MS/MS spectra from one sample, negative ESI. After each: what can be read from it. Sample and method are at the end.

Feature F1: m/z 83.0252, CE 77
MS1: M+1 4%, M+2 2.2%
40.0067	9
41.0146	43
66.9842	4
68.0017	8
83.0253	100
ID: Ion C3H3N2O-, likely [M-H]- of C3H4N2O; structure open. Estimated probability 0.99. RT 7.9 min.
Structure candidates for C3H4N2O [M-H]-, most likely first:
  0.43 N-cyanoacetamide, CC(=O)NC#N
  0.57 something else

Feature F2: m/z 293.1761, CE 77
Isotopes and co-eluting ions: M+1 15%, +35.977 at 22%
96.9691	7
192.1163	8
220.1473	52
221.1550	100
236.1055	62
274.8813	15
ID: Level 4: C17H25O4-. RT 7.9 min.

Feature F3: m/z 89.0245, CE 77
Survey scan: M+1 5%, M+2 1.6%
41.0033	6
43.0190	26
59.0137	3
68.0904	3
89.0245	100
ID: Ion formula C3H5O3-; adduct and structure open. Estimated probability 1.00. RT 8.1 min.

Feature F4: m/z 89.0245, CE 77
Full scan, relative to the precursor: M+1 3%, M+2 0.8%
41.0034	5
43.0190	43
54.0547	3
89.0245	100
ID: Main product ions: 43.0190 C2H3O-, 41.0034 C2HO-. Ion formula C3H5O3-; adduct and structure open. Estimated probability 1.00. RT 7.9 min.

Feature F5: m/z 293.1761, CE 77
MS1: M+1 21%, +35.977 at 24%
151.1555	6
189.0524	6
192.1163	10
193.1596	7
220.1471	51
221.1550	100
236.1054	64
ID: Precursor ion composition C17H25O4-; no structure assigned. RT 8.0 min.

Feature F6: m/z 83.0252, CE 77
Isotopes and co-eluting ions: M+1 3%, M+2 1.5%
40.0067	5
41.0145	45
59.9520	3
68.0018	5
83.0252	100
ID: Ion C3H3N2O-, likely [M-H]- of C3H4N2O; structure open. Estimated probability 0.99. RT 7.9 min.
Structure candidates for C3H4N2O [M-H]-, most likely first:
  0.43 N-cyanoacetamide, CC(=O)NC#N
  0.57 something else

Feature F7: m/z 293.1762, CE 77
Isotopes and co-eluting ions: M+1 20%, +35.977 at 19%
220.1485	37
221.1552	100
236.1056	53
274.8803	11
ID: Ion C17H25O4-, likely [M-H]- of C17H26O4; structure open. Estimated probability 0.97. RT 7.9 min.
Structure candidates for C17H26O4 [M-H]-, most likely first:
  0.36 CC(C)(C)C1=CC(O)(CCC(=O)O)C=C(C(C)(C)C)C1=O
  0.04 CCOC(=O)C1=CC(O)(C(C)(C)C)C(=O)C(C(C)(C)C)=C1
  0.04 (3,5-ditert-butyl-4-hydroxyphenyl) 3-hydroxypropanoate, CC(C)(C)c1cc(OC(=O)CCO)cc(C(C)(C)C)c1O
  0.56 something else

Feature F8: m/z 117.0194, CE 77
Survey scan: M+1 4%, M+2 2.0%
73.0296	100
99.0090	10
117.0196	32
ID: Main product ions: 99.0090 C4H3O3-, 73.0296 C3H5O2-. Ion C4H5O4-, likely [M-H]- of C4H6O4; structure open. Estimated probability 0.95. RT 8.0 min.
Structure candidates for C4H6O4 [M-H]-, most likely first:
  0.36 Succinic acid, O=C(O)CCC(=O)O
  0.64 something else

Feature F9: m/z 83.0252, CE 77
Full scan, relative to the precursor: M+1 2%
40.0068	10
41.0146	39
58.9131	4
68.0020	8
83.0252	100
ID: Ion C3H3N2O-, likely [M-H]- of C3H4N2O; structure open. Estimated probability 0.99. RT 8.0 min.
Structure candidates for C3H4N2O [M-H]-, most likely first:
  0.43 N-cyanoacetamide, CC(=O)NC#N
  0.57 something else

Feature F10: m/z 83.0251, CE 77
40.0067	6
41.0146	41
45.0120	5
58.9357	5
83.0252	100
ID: Ion formula C3H3N2O-; adduct and structure open. Estimated probability 1.00. RT 7.8 min.

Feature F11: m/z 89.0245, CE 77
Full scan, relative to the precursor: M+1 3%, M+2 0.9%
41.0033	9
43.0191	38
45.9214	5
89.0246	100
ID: Assigned ions: 43.0191 C2H3O-, 41.0033 C2HO-. Ion formula C3H5O3-; adduct and structure open. Estimated probability 1.00. RT 7.8 min.

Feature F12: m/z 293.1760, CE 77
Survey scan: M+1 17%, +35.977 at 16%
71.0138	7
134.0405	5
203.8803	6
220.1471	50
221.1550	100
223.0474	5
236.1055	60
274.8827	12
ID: Level 4: C17H25O4-. RT 7.7 min.

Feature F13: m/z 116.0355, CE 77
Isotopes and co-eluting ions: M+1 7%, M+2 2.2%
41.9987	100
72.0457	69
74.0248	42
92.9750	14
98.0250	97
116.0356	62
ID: Peaks explained: 98.0250 C4H4NO2-, 72.0457 C3H6NO-, 41.9987 CNO-. Ion formula C4H6NO3-; adduct and structure open. Estimated probability 1.00. RT 7.9 min.

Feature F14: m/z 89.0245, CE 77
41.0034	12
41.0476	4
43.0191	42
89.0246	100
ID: Peaks explained: 43.0191 C2H3O-, 41.0034 C2HO-. Ion formula C3H5O3-; adduct and structure open. Estimated probability 1.00. RT 7.7 min.

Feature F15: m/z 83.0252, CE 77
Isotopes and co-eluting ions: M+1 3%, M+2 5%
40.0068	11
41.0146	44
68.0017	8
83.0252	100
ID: Ion C3H3N2O-, likely [M-H]- of C3H4N2O; structure open. Estimated probability 0.99. RT 8.0 min.
Structure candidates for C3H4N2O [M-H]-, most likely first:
  0.43 N-cyanoacetamide, CC(=O)NC#N
  0.57 something else

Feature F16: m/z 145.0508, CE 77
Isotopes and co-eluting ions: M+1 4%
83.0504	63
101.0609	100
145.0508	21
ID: Ion formula C6H9O4-; adduct and structure open. Estimated probability 1.00. RT 7.9 min.

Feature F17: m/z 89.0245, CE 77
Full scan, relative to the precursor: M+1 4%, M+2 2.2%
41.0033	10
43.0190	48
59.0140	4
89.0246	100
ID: Fragment formulas: 59.0140 C2H3O2-, 43.0190 C2H3O-, 41.0033 C2HO-. Ion formula C3H5O3-; adduct and structure open. Estimated probability 1.00. RT 8.0 min.

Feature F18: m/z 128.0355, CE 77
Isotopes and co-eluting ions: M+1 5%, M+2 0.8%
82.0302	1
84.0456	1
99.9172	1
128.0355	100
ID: Ion formula C5H6NO3-; adduct and structure open. Estimated probability 1.00. RT 7.8 min.

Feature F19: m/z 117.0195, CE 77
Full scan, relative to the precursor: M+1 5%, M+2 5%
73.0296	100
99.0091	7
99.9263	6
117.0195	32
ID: Ion C4H5O4-, likely [M-H]- of C4H6O4; structure open. Estimated probability 0.97. RT 7.8 min.
Structure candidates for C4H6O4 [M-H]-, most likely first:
  0.37 Succinic acid, O=C(O)CCC(=O)O
  0.63 something else

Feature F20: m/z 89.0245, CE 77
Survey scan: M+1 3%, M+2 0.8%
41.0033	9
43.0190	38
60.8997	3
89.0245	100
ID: Ion formula C3H5O3-; adduct and structure open. Estimated probability 1.00. RT 8.0 min.

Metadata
MS platform: Thermo Orbitrap Exploris 240
Run type: pooled QC
This injection: material: Bacterial cells
Study: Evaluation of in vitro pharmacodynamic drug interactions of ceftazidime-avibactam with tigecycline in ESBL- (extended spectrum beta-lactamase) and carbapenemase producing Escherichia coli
